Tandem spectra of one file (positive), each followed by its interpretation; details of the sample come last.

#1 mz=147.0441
	91.055 (57) <C7H7+>
	103.055 (5) <C8H7+>
	119.049 (100) <C8H7O+>
	147.044 (47) <precursor>
-> The ion is C9H7O2+.

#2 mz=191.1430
	69.034 (4) <C4H5O+>
	105.070 (4) <C8H9+>
	107.086 (14) <C8H11+>
	109.065 (9) <C7H9O+>
	109.102 (16) <C8H13+>
	121.101 (8) <C9H13+>
	131.086 (6) <C10H11+>
	133.101 (100) <C10H13+>
	135.080 (13) <C9H11O+>
	137.096 (15) <C9H13O+>
	147.117 (4) <C11H15+>
	149.133 (11) <C11H17+>
	173.132 (18) <C13H17+>
	191.143 (19) <precursor>
-> The ion is C13H19O+.
Ranked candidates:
0.08 CC1=CC(=O)CC(C)(C)C1C=CC(C)O as [M+H-H2O]+
0.05 4-(2,6,6-Trimethylcyclohexa-1,3-dienyl)but-3-en-2-one, CC(=O)C=CC1=C(C)C=CCC1(C)C as [M+H]+
0.04 CC(=O)C=CC1C(C)=CCC(O)C1(C)C as [M+H-H2O]+
0.03 Megastigmatrienone, C=CC=CC1C(C)=CC(=O)CC1(C)C as [M+H]+
0.80 something else

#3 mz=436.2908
	81.071 (41) <C6H9+>
	93.070 (16) <C7H9+>
	95.086 (19) <C7H11+>
	105.070 (15) <C8H9+>
	107.086 (28) <C8H11+>
	109.102 (40) <C8H13+>
	119.086 (31) <C9H11+>
	121.102 (7) <C9H13+>
	123.117 (13) <C9H15+>
	127.112 (19) <C8H15O+>
	133.101 (29) <C10H13+>
	135.117 (68) <C10H15+>
	137.133 (8) <C10H17+>
	143.107 (39) <C8H15O2+>
	147.117 (26) <C11H15+>
	149.133 (9) <C11H17+>
	161.133 (15) <C12H17+>
	203.180 (89) <C15H23+>
	221.190 (100) <C15H25O+>
	239.200 (14) <C15H27O2+>
	252.230 (6)
	304.054 (8)
-> Ion C21H42NO8+, likely [M+NH4]+ of C21H38O8; structure open.

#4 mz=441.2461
	203.053 (5) <C6H12NaO6+>
	261.183 (3) <C15H26NaO2+>
	279.193 (1) <C15H28NaO3+>
	441.246 (100) <precursor>
-> Ion C21H38NaO8+, likely [M+Na]+ of C21H38O8; structure open.

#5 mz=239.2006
	135.117 (94) <C10H15+>
	137.133 (91) <C10H17+>
	175.904 (67)
	203.180 (100) <C15H23+>
	221.190 (73) <C15H25O+>
-> Ion C15H27O2+, likely [M+H]+ of C15H26O2; structure open.
Ranked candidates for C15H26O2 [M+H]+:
0.33 2,6,6,8-tetramethyltricyclo[5.3.1.01,5]undecane-8,9-diol, CC1CCC2C(C)(C)C3CC12CC(O)C3(C)O
0.12 clovanediol, CC1(C)CC(O)C23CCC(O)C(C)(CCC12)C3
0.03 Emericellin A, CC12CCCC3(C)C(C1)C(O)(CO)CCC23C
0.52 something else

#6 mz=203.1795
	55.055 (4) <C4H7+>
	67.055 (5) <C5H7+>
	69.071 (10) <C5H9+>
	81.071 (16) <C6H9+>
	83.086 (4) <C6H11+>
	91.055 (4) <C7H7+>
	93.070 (6) <C7H9+>
	95.086 (26) <C7H11+>
	105.070 (36) <C8H9+>
	107.086 (17) <C8H11+>
	109.102 (20) <C8H13+>
	119.086 (47) <C9H11+>
	121.102 (16) <C9H13+>
	123.117 (5) <C9H15+>
	133.101 (50) <C10H13+>
	135.117 (4) <C10H15+>
	145.101 (4) <C11H13+>
	147.117 (60) <C11H15+>
	160.125 (3)
	161.133 (23) <C12H17+>
	175.149 (5) <C13H19+>
	203.180 (100) <precursor>
-> The ion is C15H23+.

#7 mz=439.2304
	169.048 (1) <C6H10NaO4+>
	182.076 (1)
	203.052 (1) <C6H12NaO6+>
	259.166 (2)
	277.178 (2) <C15H26NaO3+>
	369.188 (5) <C17H30NaO7+>
	439.230 (100) <precursor>
-> Ion C21H36NaO8+, likely [M+Na]+ of C21H36O8; structure open.

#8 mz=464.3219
	81.070 (21) <C6H9+>
	105.070 (15) <C8H9+>
	107.086 (27) <C8H11+>
	109.102 (27) <C8H13+>
	119.086 (46) <C9H11+>
	123.116 (20) <C9H15+>
	127.112 (30) <C8H15O+>
	133.101 (25) <C10H13+>
	135.117 (86) <C10H15+>
	143.107 (31) <C8H15O2+>
	161.132 (13) <C12H17+>
	176.145 (11) <C12H18N+>
	203.180 (73) <C15H23+>
	221.190 (100) <C15H25O+>
	441.542 (11)
-> Ion C23H46NO8+, likely [M+NH4]+ of C23H42O8; structure open.
